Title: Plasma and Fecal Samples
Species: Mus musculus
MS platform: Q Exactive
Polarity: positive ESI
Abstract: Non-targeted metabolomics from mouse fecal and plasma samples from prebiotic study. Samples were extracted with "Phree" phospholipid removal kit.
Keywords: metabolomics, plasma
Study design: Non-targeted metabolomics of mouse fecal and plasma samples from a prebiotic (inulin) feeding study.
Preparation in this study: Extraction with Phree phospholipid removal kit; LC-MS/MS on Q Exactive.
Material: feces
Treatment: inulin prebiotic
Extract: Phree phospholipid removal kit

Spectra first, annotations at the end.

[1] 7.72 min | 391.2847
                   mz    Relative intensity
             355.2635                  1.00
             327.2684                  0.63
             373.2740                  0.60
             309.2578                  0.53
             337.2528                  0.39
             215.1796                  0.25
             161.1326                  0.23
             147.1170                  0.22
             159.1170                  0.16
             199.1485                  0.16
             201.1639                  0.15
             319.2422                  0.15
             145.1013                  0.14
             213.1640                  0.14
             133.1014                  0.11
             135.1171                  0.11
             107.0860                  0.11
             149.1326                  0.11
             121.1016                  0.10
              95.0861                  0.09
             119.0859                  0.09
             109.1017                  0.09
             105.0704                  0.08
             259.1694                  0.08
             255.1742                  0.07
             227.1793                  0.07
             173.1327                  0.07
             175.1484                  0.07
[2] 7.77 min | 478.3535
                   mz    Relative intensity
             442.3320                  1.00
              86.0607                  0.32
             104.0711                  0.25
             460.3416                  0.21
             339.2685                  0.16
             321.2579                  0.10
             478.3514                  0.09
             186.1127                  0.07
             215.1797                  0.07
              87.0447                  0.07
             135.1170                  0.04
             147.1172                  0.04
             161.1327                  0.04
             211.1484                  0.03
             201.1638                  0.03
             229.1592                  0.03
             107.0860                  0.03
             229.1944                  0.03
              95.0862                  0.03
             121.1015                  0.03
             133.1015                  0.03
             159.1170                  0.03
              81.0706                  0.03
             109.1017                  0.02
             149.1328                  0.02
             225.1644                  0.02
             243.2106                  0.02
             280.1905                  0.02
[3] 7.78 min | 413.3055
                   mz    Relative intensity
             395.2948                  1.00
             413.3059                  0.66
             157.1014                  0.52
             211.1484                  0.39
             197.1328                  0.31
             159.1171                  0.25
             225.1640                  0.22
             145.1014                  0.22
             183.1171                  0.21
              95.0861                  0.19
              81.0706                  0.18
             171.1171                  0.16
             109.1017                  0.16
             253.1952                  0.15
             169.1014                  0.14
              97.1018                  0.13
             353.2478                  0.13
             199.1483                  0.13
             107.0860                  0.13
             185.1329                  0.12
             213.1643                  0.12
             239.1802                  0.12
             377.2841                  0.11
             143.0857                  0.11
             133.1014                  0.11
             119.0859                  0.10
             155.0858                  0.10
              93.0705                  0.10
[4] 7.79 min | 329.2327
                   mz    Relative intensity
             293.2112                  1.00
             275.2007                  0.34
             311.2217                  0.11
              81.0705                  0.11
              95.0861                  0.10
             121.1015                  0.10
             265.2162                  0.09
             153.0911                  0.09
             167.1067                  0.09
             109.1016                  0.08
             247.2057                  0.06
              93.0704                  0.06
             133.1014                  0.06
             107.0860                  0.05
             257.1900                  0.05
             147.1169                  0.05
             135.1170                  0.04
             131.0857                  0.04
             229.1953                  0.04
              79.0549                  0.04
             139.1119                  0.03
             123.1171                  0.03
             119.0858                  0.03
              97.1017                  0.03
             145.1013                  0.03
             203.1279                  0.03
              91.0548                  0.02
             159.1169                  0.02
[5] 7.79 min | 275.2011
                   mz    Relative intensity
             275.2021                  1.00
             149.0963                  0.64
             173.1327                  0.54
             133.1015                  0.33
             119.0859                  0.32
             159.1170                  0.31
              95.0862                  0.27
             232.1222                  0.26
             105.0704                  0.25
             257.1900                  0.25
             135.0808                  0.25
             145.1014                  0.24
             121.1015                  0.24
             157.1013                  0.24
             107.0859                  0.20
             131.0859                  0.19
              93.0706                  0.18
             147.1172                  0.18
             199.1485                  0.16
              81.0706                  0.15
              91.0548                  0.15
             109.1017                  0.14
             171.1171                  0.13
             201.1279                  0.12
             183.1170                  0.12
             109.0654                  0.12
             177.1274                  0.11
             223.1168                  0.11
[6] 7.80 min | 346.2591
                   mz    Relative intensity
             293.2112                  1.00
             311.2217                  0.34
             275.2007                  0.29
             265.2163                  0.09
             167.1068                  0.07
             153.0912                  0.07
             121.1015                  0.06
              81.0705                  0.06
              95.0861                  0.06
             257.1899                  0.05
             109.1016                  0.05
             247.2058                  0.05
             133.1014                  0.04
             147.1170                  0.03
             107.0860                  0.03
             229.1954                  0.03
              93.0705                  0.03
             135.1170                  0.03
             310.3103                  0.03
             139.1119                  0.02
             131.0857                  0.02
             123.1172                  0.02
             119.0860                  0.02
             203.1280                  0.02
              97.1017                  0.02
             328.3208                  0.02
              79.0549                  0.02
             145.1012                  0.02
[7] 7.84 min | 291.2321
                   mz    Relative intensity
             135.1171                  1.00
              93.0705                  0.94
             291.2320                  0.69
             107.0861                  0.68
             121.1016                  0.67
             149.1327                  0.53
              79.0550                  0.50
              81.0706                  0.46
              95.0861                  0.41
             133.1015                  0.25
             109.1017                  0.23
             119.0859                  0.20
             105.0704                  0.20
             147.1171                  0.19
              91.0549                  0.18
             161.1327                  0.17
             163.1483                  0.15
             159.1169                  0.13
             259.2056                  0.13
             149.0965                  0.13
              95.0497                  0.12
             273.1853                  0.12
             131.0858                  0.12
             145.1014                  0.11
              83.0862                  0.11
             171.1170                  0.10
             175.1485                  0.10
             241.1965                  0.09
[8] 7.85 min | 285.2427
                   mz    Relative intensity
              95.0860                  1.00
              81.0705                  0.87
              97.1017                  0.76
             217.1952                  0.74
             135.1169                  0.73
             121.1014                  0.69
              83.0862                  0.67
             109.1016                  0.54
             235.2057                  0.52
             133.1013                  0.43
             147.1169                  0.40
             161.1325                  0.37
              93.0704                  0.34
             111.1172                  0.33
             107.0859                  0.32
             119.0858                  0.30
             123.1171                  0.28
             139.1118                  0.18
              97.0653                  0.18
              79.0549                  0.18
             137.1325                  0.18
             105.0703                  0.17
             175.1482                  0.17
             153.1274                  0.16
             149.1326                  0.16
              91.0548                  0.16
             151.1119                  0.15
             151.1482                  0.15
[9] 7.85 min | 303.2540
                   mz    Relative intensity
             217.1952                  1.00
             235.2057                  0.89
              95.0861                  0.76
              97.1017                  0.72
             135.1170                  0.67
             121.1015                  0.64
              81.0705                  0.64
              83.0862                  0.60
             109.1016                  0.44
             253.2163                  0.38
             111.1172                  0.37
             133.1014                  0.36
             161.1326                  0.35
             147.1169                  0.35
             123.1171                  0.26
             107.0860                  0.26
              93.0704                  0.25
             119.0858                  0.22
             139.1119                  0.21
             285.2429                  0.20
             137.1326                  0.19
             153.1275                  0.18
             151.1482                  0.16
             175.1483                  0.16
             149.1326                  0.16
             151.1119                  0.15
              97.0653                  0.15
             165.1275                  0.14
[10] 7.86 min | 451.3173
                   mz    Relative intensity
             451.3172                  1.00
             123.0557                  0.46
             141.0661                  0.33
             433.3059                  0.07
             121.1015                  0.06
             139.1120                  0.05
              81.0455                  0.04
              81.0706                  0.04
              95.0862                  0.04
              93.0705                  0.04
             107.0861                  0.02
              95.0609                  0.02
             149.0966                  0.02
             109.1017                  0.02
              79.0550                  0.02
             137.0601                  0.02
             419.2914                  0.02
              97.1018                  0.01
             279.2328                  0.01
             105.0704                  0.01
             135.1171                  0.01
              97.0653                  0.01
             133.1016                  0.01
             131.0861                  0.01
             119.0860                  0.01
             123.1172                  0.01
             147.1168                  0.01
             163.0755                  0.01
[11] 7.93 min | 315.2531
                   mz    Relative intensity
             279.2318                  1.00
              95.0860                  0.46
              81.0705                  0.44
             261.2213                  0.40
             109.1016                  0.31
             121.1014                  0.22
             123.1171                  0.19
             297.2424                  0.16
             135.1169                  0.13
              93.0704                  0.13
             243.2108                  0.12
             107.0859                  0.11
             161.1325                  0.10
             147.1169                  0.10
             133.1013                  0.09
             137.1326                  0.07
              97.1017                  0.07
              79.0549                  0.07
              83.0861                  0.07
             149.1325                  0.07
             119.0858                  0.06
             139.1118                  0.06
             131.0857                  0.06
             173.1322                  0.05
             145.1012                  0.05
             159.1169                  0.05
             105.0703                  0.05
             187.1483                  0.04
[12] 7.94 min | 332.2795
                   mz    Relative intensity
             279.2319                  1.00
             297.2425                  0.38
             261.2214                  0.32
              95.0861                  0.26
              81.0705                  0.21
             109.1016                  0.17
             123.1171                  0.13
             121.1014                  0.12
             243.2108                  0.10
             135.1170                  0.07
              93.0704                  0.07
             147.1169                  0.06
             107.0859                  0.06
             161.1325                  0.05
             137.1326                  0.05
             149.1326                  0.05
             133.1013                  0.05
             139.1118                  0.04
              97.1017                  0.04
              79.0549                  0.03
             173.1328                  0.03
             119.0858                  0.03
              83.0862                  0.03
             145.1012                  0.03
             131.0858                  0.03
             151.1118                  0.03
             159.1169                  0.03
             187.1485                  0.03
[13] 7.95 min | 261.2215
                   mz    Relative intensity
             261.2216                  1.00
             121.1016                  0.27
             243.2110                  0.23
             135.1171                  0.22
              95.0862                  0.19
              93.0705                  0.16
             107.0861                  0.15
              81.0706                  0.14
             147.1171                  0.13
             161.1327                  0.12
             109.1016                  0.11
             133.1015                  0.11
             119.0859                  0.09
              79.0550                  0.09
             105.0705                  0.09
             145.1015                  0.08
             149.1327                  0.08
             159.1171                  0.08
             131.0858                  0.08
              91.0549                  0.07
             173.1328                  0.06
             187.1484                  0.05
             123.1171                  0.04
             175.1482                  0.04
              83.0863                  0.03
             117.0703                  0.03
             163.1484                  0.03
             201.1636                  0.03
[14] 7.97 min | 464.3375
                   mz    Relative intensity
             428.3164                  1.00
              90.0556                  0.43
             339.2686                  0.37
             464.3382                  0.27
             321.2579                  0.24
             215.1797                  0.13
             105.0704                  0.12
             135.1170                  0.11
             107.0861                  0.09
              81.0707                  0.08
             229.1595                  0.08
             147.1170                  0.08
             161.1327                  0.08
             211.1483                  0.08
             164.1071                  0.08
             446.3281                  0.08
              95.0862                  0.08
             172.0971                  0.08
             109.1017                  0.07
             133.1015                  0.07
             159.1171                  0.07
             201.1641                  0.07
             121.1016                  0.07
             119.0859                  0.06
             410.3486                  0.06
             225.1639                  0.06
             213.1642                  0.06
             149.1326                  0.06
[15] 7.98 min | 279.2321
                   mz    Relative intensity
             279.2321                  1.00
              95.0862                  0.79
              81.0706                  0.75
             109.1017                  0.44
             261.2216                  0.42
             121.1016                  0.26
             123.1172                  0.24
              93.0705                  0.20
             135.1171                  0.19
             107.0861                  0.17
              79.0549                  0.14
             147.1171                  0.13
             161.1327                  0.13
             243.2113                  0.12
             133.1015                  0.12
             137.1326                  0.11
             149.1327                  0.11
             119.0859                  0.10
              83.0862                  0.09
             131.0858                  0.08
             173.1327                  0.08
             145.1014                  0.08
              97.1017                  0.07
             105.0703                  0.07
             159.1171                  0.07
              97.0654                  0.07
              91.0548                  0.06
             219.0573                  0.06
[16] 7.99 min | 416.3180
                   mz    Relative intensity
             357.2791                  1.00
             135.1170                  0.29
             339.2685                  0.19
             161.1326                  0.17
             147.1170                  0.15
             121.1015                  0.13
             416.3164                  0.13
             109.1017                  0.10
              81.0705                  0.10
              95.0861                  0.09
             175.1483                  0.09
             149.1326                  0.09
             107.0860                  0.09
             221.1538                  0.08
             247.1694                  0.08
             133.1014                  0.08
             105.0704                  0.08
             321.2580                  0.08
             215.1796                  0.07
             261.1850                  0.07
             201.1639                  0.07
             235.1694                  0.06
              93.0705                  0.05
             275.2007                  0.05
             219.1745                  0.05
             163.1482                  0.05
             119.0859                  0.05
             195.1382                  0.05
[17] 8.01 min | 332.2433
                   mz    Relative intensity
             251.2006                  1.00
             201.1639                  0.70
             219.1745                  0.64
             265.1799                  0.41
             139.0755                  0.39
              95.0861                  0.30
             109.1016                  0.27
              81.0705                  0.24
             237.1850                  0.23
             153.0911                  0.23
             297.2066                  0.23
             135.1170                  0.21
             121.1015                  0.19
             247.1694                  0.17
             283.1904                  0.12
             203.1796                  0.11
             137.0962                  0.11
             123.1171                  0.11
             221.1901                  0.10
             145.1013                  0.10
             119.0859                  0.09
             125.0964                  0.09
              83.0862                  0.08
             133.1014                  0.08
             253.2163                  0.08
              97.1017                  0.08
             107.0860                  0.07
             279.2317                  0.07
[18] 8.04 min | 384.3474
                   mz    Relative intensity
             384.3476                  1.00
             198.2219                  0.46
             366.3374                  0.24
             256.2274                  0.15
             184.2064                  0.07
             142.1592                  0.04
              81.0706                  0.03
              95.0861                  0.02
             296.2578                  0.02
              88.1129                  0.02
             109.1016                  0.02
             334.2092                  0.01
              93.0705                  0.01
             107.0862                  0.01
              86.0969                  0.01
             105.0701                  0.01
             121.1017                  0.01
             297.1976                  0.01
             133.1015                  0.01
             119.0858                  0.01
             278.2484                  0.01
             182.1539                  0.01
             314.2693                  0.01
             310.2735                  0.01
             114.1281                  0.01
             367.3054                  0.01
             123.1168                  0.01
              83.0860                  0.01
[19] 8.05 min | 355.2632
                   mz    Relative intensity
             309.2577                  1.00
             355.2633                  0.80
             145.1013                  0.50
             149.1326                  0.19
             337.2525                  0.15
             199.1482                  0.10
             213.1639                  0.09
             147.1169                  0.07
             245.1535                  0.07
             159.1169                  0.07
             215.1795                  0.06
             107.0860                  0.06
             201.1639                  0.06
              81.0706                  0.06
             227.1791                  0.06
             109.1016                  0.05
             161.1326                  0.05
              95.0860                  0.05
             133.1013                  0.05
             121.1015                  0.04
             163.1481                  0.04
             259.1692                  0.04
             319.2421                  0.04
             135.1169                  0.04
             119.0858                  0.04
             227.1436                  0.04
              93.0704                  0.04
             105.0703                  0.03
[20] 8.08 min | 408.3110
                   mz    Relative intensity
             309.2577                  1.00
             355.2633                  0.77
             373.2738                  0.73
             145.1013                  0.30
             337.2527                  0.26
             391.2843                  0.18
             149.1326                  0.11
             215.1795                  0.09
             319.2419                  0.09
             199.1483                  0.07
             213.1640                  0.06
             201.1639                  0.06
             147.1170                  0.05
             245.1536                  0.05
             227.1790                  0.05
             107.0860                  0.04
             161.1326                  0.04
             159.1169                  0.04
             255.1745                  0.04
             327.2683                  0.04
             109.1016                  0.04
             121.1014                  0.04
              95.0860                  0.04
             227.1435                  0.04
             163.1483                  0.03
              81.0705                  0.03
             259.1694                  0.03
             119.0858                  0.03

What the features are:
1 (391.2847): C24H38O4, seen as [M+H]+. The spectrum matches 12-Ketolithocholic acid, CC(CCC(=O)O)C1CCC2C3CCC4CC(O)CCC4(C)C3CC(=O)C12C (MSI level 2).
Annotated peaks: 95.0861 C7H11+; 105.0704 C8H9+; 107.0860 C8H11+; 109.1017 C8H13+; 119.0859 C9H11+; 121.1016 C9H13+; 133.1014 C10H13+; 135.1171 C10H15+; 145.1013 C11H13+; 147.1170 C11H15+; 149.1326 C11H17+; 159.1170 C12H15+; 161.1326 C12H17+; 173.1327 C13H17+; 175.1484 C13H19+; 199.1485 C15H19+; 201.1639 C15H21+; 213.1640 C16H21+; 215.1796 C16H23+; 227.1793 C17H23+; 259.1694 C17H23O2+; 309.2578 C23H33+ (loss of CH6O4); 319.2422 C24H31+ (loss of H8O4); 327.2684 C23H35O+ (loss of CH2O2 + H2O); 337.2528 C24H33O+ (loss of 3 H2O); 355.2635 C24H35O2+ (loss of 2 H2O); 373.2740 C24H37O3+ (loss of H2O)
2 (478.3535): Likely formula C28H47NO5 ([M+H]+, ion C28H48NO5+). Class: Steroids and steroid derivatives.
Possible structures for C28H47NO5 [M+H]+ (probability): CC(CCC(=O)NCCCC(=O)O)C1CCC2C3CCC4CC(O)CCC4(C)C3CC(O)C12C (in silico) (12%); none of these (88%)
Annotated peaks: 86.0607 C4H8NO+; 87.0447 C4H7O2+; 104.0711 C4H10NO2+; 186.1127 C9H16NO3+; 215.1797 C16H23+; 442.3320 C28H44NO3+ (loss of 2 H2O); 460.3416 C28H46NO4+ (loss of H2O); 478.3514 precursor
3 (413.3055): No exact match. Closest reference: trihydroxycholestanoic acid, CC(CCCC(C)C1CCC2C3C(O)CC4CC(O)CCC4(C)C3CC(O)C12C)C(=O)O ([M+H-2H2O]+ 415.3207), shifted by -2.0157 (-H2). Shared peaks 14, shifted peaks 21. That gives C27H41O3+. The scaffold is a hypothesis.
Annotated peaks: 93.0705 C7H9+; 95.0861 C7H11+; 107.0860 C8H11+; 109.1017 C8H13+; 119.0859 C9H11+; 133.1014 C10H13+; 143.0857 C11H11+; 145.1014 C11H13+; 155.0858 C12H11+; 157.1014 C12H13+; 159.1171 C12H15+; 169.1014 C13H13+; 171.1171 C13H15+; 183.1171 C14H15+; 185.1329 C14H17+; 197.1328 C15H17+; 199.1483 C15H19+; 211.1484 C16H19+; 213.1643 C16H21+; 225.1640 C17H21+; 239.1802 C18H23+; 253.1952 C19H25+; 353.2478 C24H33O2+ (loss of C3H8O); 377.2841 C27H37O+ (loss of 2 H2O); 395.2948 C27H39O2+ (loss of H2O); 413.3059 precursor
4 (329.2327): The ion is C18H33O5+. (p = 1.00).
Annotated peaks: 81.0705 C6H9+; 93.0704 C7H9+; 95.0861 C7H11+; 107.0860 C8H11+; 109.1016 C8H13+; 121.1015 C9H13+; 133.1014 C10H13+; 135.1170 C10H15+; 147.1169 C11H15+; 153.0911 C9H13O2+; 167.1067 C10H15O2+; 247.2057 C17H27O+ (loss of CH6O4); 257.1900 C18H25O+ (loss of H8O4); 265.2162 C17H29O2+ (loss of CH2O2 + H2O); 275.2007 C18H27O2+ (loss of 3 H2O); 293.2112 C18H29O3+ (loss of 2 H2O); 311.2217 C18H31O4+ (loss of H2O)
5 (275.2011): The ion is C18H27O2+.
Annotated peaks: 81.0706 C6H9+; 91.0548 C7H7+; 93.0706 C7H9+; 95.0862 C7H11+; 105.0704 C8H9+; 107.0859 C8H11+; 109.0654 C7H9O+; 109.1017 C8H13+; 119.0859 C9H11+; 121.1015 C9H13+; 131.0859 C10H11+; 133.1015 C10H13+; 135.0808 C9H11O+; 145.1014 C11H13+; 147.1172 C11H15+; 149.0963 C10H13O+; 157.1013 C12H13+; 159.1170 C12H15+; 171.1171 C13H15+; 173.1327 C13H17+; 177.1274 C12H17O+ (loss of C6H10O); 199.1485 C15H19+ (loss of C3H8O2); 201.1279 C14H17O+ (loss of C4H10O); 257.1900 C18H25O+ (loss of H2O); 275.2021 precursor
6 (346.2591): Likely formula C18H32O5 ([M+NH4]+, ion C18H36NO5+). Class: Fatty Acyls.
Annotated peaks: 81.0705 C6H9+; 95.0861 C7H11+; 109.1016 C8H13+; 121.1015 C9H13+; 153.0912 C9H13O2+; 167.1068 C10H15O2+; 247.2058 C17H27O+ (loss of CH9NO4); 257.1899 C18H25O+ (loss of H11NO4); 265.2163 C17H29O2+ (loss of CH7NO3); 275.2007 C18H27O2+ (loss of H9NO3); 293.2112 C18H29O3+ (loss of 2 H2O + NH3); 311.2217 C18H31O4+ (loss of H2O + NH3)
7 (291.2321): The ion is C19H31O2+. Class: Fatty Acyls.
Annotated peaks: 79.0550 C6H7+; 81.0706 C6H9+; 83.0862 C6H11+; 91.0549 C7H7+; 93.0705 C7H9+; 95.0497 C6H7O+; 95.0861 C7H11+; 105.0704 C8H9+; 107.0861 C8H11+; 109.1017 C8H13+; 119.0859 C9H11+; 121.1016 C9H13+; 131.0858 C10H11+; 133.1015 C10H13+; 135.1171 C10H15+; 145.1014 C11H13+; 147.1171 C11H15+; 149.0965 C10H13O+; 149.1327 C11H17+; 159.1169 C12H15+; 161.1327 C12H17+; 163.1483 C12H19+; 175.1485 C13H19+; 241.1965 C18H25+ (loss of CH6O2); 259.2056 C18H27O+ (loss of CH4O); 291.2320 precursor
8 (285.2427): The ion is C17H33O3+. (p = 1.00).
Annotated peaks: 79.0549 C6H7+; 81.0705 C6H9+; 83.0862 C6H11+; 91.0548 C7H7+; 93.0704 C7H9+; 95.0860 C7H11+; 97.0653 C6H9O+; 97.1017 C7H13+; 105.0703 C8H9+; 107.0859 C8H11+; 109.1016 C8H13+; 111.1172 C8H15+; 119.0858 C9H11+; 121.1014 C9H13+; 123.1171 C9H15+; 133.1013 C10H13+; 135.1169 C10H15+; 137.1325 C10H17+; 139.1118 C9H15O+; 147.1169 C11H15+; 149.1326 C11H17+; 151.1119 C10H15O+; 151.1482 C11H19+; 153.1274 C10H17O+; 217.1952 C16H25+ (loss of CH8O3); 235.2057 C16H27O+ (loss of CH6O2)
9 (303.2540): Likely formula C17H34O4 ([M+H]+, ion C17H35O4+). Class: Fatty Acyls. (p = 0.98).
Possible structures for C17H34O4 [M+H]+ (probability): methyl 10,16-dihydroxyhexadecanoate, COC(=O)CCCCCCCCC(O)CCCCCCO (28%); methyl 9,16-dihydroxyhexadecanoate, COC(=O)CCCCCCCC(O)CCCCCCCO (14%); methyl 7,16-dihydroxyhexadecanoate, COC(=O)CCCCCC(O)CCCCCCCCCO (4%); methyl 8,16-dihydroxyhexadecanoate, COC(=O)CCCCCCC(O)CCCCCCCCO (3%); none of these (51%)
Annotated peaks: 81.0705 C6H9+; 83.0862 C6H11+; 93.0704 C7H9+; 95.0861 C7H11+; 97.0653 C6H9O+; 97.1017 C7H13+; 107.0860 C8H11+; 109.1016 C8H13+; 111.1172 C8H15+; 119.0858 C9H11+; 121.1015 C9H13+; 123.1171 C9H15+; 133.1014 C10H13+; 135.1170 C10H15+; 137.1326 C10H17+; 139.1119 C9H15O+; 147.1169 C11H15+; 149.1326 C11H17+; 151.1119 C10H15O+; 151.1482 C11H19+; 153.1275 C10H17O+; 161.1326 C12H17+; 165.1275 C11H17O+; 217.1952 C16H25+ (loss of CH10O4); 235.2057 C16H27O+ (loss of CH8O3); 253.2163 C16H29O2+ (loss of CH6O2); 285.2429 C17H33O3+ (loss of H2O)
10 (451.3173): Ion C25H43N2O5+; neutral C25H42N2O5, RDBE 6; structure open.
Annotated peaks: 81.0455 C4H5N2+; 81.0706 C6H9+; 93.0705 C7H9+; 95.0609 C5H7N2+; 95.0862 C7H11+; 107.0861 C8H11+; 121.1015 C9H13+; 123.0557 C6H7N2O+; 139.1120 C9H15O+; 141.0661 C6H9N2O2+; 149.0966 C10H13O+; 433.3059 C25H41N2O4+ (loss of H2O); 451.3172 precursor
11 (315.2531): Likely formula C18H34O4 ([M+H]+, ion C18H35O4+).
Possible structures for C18H34O4 [M+H]+ (probability): 18-hydroxy-(9,10)-epoxy-octadecanoate, O=C(O)CCCCCCCC1OC1CCCCCCCCO (10%); none of these (90%)
Annotated peaks: 79.0549 C6H7+; 81.0705 C6H9+; 83.0861 C6H11+; 93.0704 C7H9+; 95.0860 C7H11+; 97.1017 C7H13+; 105.0703 C8H9+; 107.0859 C8H11+; 109.1016 C8H13+; 119.0858 C9H11+; 121.1014 C9H13+; 123.1171 C9H15+; 131.0857 C10H11+; 133.1013 C10H13+; 135.1169 C10H15+; 137.1326 C10H17+; 139.1118 C9H15O+; 145.1012 C11H13+; 147.1169 C11H15+; 149.1325 C11H17+; 159.1169 C12H15+; 161.1325 C12H17+; 173.1322 C13H17+; 243.2108 C18H27+ (loss of H8O4); 261.2213 C18H29O+ (loss of 3 H2O); 279.2318 C18H31O2+ (loss of 2 H2O); 297.2424 C18H33O3+ (loss of H2O)
12 (332.2795): Likely formula C18H34O4 ([M+NH4]+, ion C18H38NO4+).
Annotated peaks: 81.0705 C6H9+; 93.0704 C7H9+; 95.0861 C7H11+; 107.0859 C8H11+; 109.1016 C8H13+; 121.1014 C9H13+; 123.1171 C9H15+; 133.1013 C10H13+; 135.1170 C10H15+; 137.1326 C10H17+; 147.1169 C11H15+; 149.1326 C11H17+; 161.1325 C12H17+; 243.2108 C18H27+ (loss of H11NO4); 261.2214 C18H29O+ (loss of H9NO3); 279.2319 C18H31O2+ (loss of 2 H2O + NH3); 297.2425 C18H33O3+ (loss of H2O + NH3)
13 (261.2215): The ion is C18H29O+. Class: Fatty Acyls. (p = 1.00).
Annotated peaks: 79.0550 C6H7+; 81.0706 C6H9+; 83.0863 C6H11+; 91.0549 C7H7+; 93.0705 C7H9+; 95.0862 C7H11+; 105.0705 C8H9+; 107.0861 C8H11+; 109.1016 C8H13+; 117.0703 C9H9+; 119.0859 C9H11+; 121.1016 C9H13+; 123.1171 C9H15+; 131.0858 C10H11+; 133.1015 C10H13+; 135.1171 C10H15+; 145.1015 C11H13+; 147.1171 C11H15+; 149.1327 C11H17+; 159.1171 C12H15+; 161.1327 C12H17+; 163.1484 C12H19+ (loss of C6H10O); 173.1328 C13H17+ (loss of C5H12O); 175.1482 C13H19+ (loss of C5H10O); 187.1484 C14H19+ (loss of C4H10O); 201.1636 C15H21+ (loss of C3H8O); 243.2110 C18H27+ (loss of H2O); 261.2216 precursor
14 (464.3375): C27H45NO5, seen as [M+H]+. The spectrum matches Ala-DCA, CC(NC(=O)CCC(C)C1CCC2C3CCC4CC(O)CCC4(C)C3CC(O)C12C)C(=O)O (MSI level 2). Alternative with the same formula: Ala-HDCA (CC(NC(=O)CCC(C)C1CCC2C3CC(O)C4CC(O)CCC4(C)C3CCC12C)C(=O)O).
Annotated peaks: 81.0707 C6H9+; 90.0556 C3H8NO2+; 95.0862 C7H11+; 105.0704 C8H9+; 107.0861 C8H11+; 109.1017 C8H13+; 119.0859 C9H11+; 121.1016 C9H13+; 133.1015 C10H13+; 135.1170 C10H15+; 147.1170 C11H15+; 149.1326 C11H17+; 159.1171 C12H15+; 161.1327 C12H17+; 172.0971 C8H14NO3+; 201.1641 C15H21+; 211.1483 C16H19+; 213.1642 C16H21+; 215.1797 C16H23+; 225.1639 C17H21+; 229.1595 C16H21O+; 321.2579 C24H33+; 339.2686 C24H35O+; 428.3164 C27H42NO3+ (loss of 2 H2O); 446.3281 C27H44NO4+ (loss of H2O); 464.3382 precursor
15 (279.2321): The ion is C18H31O2+. Class: Fatty Acyls.
Annotated peaks: 79.0549 C6H7+; 81.0706 C6H9+; 83.0862 C6H11+; 91.0548 C7H7+; 93.0705 C7H9+; 95.0862 C7H11+; 97.0654 C6H9O+; 97.1017 C7H13+; 105.0703 C8H9+; 107.0861 C8H11+; 109.1017 C8H13+; 119.0859 C9H11+; 121.1016 C9H13+; 123.1172 C9H15+; 131.0858 C10H11+; 133.1015 C10H13+; 135.1171 C10H15+; 137.1326 C10H17+; 145.1014 C11H13+; 147.1171 C11H15+; 149.1327 C11H17+; 161.1327 C12H17+; 243.2113 C18H27+ (loss of 2 H2O); 261.2216 C18H29O+ (loss of H2O); 279.2321 precursor
16 (416.3180): The ion is C26H42NO3+.
Annotated peaks: 81.0705 C6H9+; 93.0705 C7H9+; 95.0861 C7H11+; 105.0704 C8H9+; 107.0860 C8H11+; 109.1017 C8H13+; 119.0859 C9H11+; 121.1015 C9H13+; 133.1014 C10H13+; 135.1170 C10H15+; 147.1170 C11H15+; 149.1326 C11H17+; 161.1326 C12H17+; 163.1482 C12H19+; 175.1483 C13H19+; 195.1382 C12H19O2+; 201.1639 C15H21+; 215.1796 C16H23+; 219.1745 C15H23O+; 221.1538 C14H21O2+; 235.1694 C15H23O2+; 247.1694 C16H23O2+; 261.1850 C17H25O2+; 275.2007 C18H27O2+; 321.2580 C24H33+ (loss of C2H9NO3); 339.2685 C24H35O+ (loss of C2H7NO2); 357.2791 C24H37O2+ (loss of C2H5NO); 416.3164 precursor
17 (332.2433): The ion is C17H34NO5+. (p = 1.00).
Annotated peaks: 81.0705 C6H9+; 83.0862 C6H11+; 95.0861 C7H11+; 97.1017 C7H13+; 107.0860 C8H11+; 109.1016 C8H13+; 119.0859 C9H11+; 121.1015 C9H13+; 123.1171 C9H15+; 125.0964 C8H13O+; 133.1014 C10H13+; 135.1170 C10H15+; 137.0962 C9H13O+; 139.0755 C8H11O2+; 145.1013 C11H13+; 153.0911 C9H13O2+; 201.1639 C15H21+; 203.1796 C15H23+; 219.1745 C15H23O+; 221.1901 C15H25O+; 237.1850 C15H25O2+ (loss of C2H9NO3); 247.1694 C16H23O2+ (loss of CH11NO3); 251.2006 C16H27O2+ (loss of CH7NO3); 253.2163 C16H29O2+ (loss of CH5NO3); 265.1799 C16H25O3+ (loss of CH9NO2); 283.1904 C16H27O4+ (loss of CH7NO); 297.2066 C17H29O4+ (loss of H2O + NH3)
18 (384.3474): The ion is C23H46NO3+. (p = 0.98).
Annotated peaks: 81.0706 C6H9+; 88.1129 C5H14N+; 95.0861 C7H11+; 142.1592 C9H20N+; 184.2064 C12H26N+; 198.2219 C13H28N+; 256.2274 C15H30NO2+; 296.2578 C18H34NO2+ (loss of C5H12O); 366.3374 C23H44NO2+ (loss of H2O); 384.3476 precursor
19 (355.2632): The ion is C24H35O2+. Class: Steroids and steroid derivatives.
Annotated peaks: 81.0706 C6H9+; 95.0860 C7H11+; 107.0860 C8H11+; 109.1016 C8H13+; 121.1015 C9H13+; 133.1013 C10H13+; 145.1013 C11H13+; 147.1169 C11H15+; 149.1326 C11H17+; 159.1169 C12H15+; 161.1326 C12H17+; 163.1481 C12H19+; 199.1482 C15H19+; 201.1639 C15H21+; 213.1639 C16H21+; 215.1795 C16H23+; 227.1791 C17H23+; 245.1535 C16H21O2+; 259.1692 C17H23O2+ (loss of C7H12); 309.2577 C23H33+ (loss of CH2O2); 319.2421 C24H31+ (loss of 2 H2O); 337.2525 C24H33O+ (loss of H2O); 355.2633 precursor
20 (408.3110): C24H38O4, [M+NH4]+: 12-Ketolithocholic acid or an isomer (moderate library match). CC(CCC(=O)O)C1CCC2C3CCC4CC(O)CCC4(C)C3CC(=O)C12C. (Steroids and steroid derivatives).
Annotated peaks: 81.0705 C6H9+; 95.0860 C7H11+; 107.0860 C8H11+; 109.1016 C8H13+; 119.0858 C9H11+; 121.1014 C9H13+; 145.1013 C11H13+; 147.1170 C11H15+; 149.1326 C11H17+; 159.1169 C12H15+; 161.1326 C12H17+; 163.1483 C12H19+; 199.1483 C15H19+; 201.1639 C15H21+; 213.1640 C16H21+; 215.1795 C16H23+; 309.2577 C23H33+ (loss of CH9NO4); 337.2527 C24H33O+ (loss of H9NO3); 355.2633 C24H35O2+ (loss of 2 H2O + NH3); 373.2738 C24H37O3+ (loss of H2O + NH3); 391.2843 C24H39O4+ (loss of NH3)
